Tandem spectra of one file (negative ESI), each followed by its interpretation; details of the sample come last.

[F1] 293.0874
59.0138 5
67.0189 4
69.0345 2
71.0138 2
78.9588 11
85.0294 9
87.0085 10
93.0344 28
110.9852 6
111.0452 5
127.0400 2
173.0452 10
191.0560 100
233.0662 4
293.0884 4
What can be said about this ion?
Ion formula probably C11H17O9-. Estimated probability 0.90. Collision energy 27.5.
Fragment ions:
  293.0884 C11H17O9- precursor
  233.0662 C9H13O7- (loss of C2H4O2)
  191.0560 C7H11O6-
  173.0452 C7H9O5-
  111.0452 C6H7O2-
  93.0344 C6H5O-
  87.0085 C3H3O3-
  85.0294 C4H5O2-
  59.0138 C2H3O2-

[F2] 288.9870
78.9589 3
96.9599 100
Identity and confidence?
Likely formula C6H10O11S ([M-H]-, ion C6H9O11S-). Estimated probability 0.99. Collision energy 27.5.
Chance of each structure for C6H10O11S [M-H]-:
  O=C(O)C(O)C(O)C(OS(=O)(=O)O)C(O)C(=O)O (in silico): 13%
  3,4,5,6-tetrahydroxy-2-sulfooxyoxane-2-carboxylic acid, O=C(O)C1(OS(=O)(=O)O)OC(O)C(O)C(O)C1O: 7%
  sulfo 2,3,4,5-tetrahydroxy-6-oxohexaneperoxoate, O=CC(O)C(O)C(O)C(O)C(=O)OOS(=O)(=O)O: 5%
  O=C(O)C(O)C(O)C(O)C(OS(=O)(=O)O)C(=O)O (in silico): 4%
  none of these: 71%
Fragment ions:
  96.9599 HO4S-

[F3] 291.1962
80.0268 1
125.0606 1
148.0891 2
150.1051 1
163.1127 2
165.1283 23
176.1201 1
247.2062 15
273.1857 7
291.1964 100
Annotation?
Likely formula C18H28O3 ([M-H]-, ion C18H27O3-). Class: Fatty Acyls. Estimated probability 0.99. Collision energy 27.5.
Chance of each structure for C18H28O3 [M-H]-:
  8-[3-oxo-2-[(E)-pent-2-enyl]cyclopenten-1-yl]octanoic acid, CCC=CCC1=C(CCCCCCCC(=O)O)CCC1=O: 28%
  10-OPDA, CCC=CCC1C=CC(=O)C1CCCCCCCC(=O)O: 12%
  CCCCC=CC1CCC(=O)C1CC=CCCCC(=O)O: 4%
  none of these: 56%
Fragment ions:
  291.1964 C18H27O3- precursor
  273.1857 C18H25O2- (loss of H2O)
  247.2062 C17H27O- (loss of CO2)
  165.1283 C11H17O-
  163.1127 C11H15O-

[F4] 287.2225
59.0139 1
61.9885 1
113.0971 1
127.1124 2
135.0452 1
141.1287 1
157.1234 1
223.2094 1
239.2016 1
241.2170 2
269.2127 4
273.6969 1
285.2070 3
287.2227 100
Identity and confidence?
The ion is C16H31O4-. Class: Fatty Acyls. Estimated probability 1.00. Collision energy 27.5.
Fragment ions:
  287.2227 C16H31O4- precursor
  269.2127 C16H29O3- (loss of H2O)
  241.2170 C15H29O2- (loss of CH2O2)
  239.2016 C15H27O2- (loss of CH4O2)
  157.1234 C9H17O2-
  141.1287 C9H17O-
  127.1124 C8H15O-
  113.0971 C7H13O-
  59.0139 C2H3O2-

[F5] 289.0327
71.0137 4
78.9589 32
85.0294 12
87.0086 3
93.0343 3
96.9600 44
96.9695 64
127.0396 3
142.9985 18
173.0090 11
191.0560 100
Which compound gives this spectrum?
The ion is C7H14O10P-. Class: Organooxygen compounds. Estimated probability 1.00. Collision energy 27.5.
Fragment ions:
  191.0560 C7H11O6- (loss of H3PO4)
  173.0090 C6H5O6-
  142.9985 C5H3O5-
  96.9695 H2O4P-
  85.0294 C4H5O2-
  78.9589 O3P-
  71.0137 C3H3O2-

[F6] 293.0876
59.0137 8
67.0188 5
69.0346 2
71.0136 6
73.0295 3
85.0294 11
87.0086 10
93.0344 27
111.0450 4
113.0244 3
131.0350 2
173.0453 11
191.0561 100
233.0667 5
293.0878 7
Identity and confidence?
Likely formula C11H18O9 ([M-H]-, ion C11H17O9-). Estimated probability 0.74. Collision energy 27.5.
Fragment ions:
  293.0878 C11H17O9- precursor
  233.0667 C9H13O7- (loss of C2H4O2)
  191.0561 C7H11O6-
  173.0453 C7H9O5-
  111.0450 C6H7O2-
  93.0344 C6H5O-
  87.0086 C3H3O3-
  85.0294 C4H5O2-
  71.0136 C3H3O2-
  67.0188 C4H3O-
  59.0137 C2H3O2-

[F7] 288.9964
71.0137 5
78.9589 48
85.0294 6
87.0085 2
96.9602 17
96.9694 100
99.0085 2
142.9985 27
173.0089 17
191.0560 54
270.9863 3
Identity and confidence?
Likely formula C6H11O11P ([M-H]-, ion C6H10O11P-). Estimated probability 0.98. Collision energy 27.5.
Chance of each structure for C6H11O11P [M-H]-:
  2,3,5-trihydroxy-4-phosphonooxyadipic acid, O=C(O)C(O)C(O)C(OP(=O)(O)O)C(O)C(=O)O: 7%
  2,3,4-trihydroxy-5-phosphonooxyhexanedioic acid, O=C(O)C(O)C(O)C(O)C(OP(=O)(O)O)C(=O)O: 6%
  3,4,5,6-tetrahydroxy-2-phosphonooxyoxane-2-carboxylic acid, O=C(O)C1(OP(=O)(O)O)OC(O)C(O)C(O)C1O: 5%
  none of these: 82%
Fragment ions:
  142.9985 C5H3O5-
  96.9694 H2O4P-
  85.0294 C4H5O2-
  78.9589 O3P-
  71.0137 C3H3O2-

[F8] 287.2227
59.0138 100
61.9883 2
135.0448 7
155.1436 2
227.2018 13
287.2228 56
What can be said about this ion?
The ion is C16H31O4-. Class: Fatty Acyls. Estimated probability 1.00. Collision energy 27.5.
Fragment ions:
  287.2228 C16H31O4- precursor
  227.2018 C14H27O2- (loss of C2H4O2)
  59.0138 C2H3O2-

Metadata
Study organism: Nerium oleander
MS platform: Q Exactive
Project: Reference metabolome of Nerium oleander, several tissues, redundant spectra removed
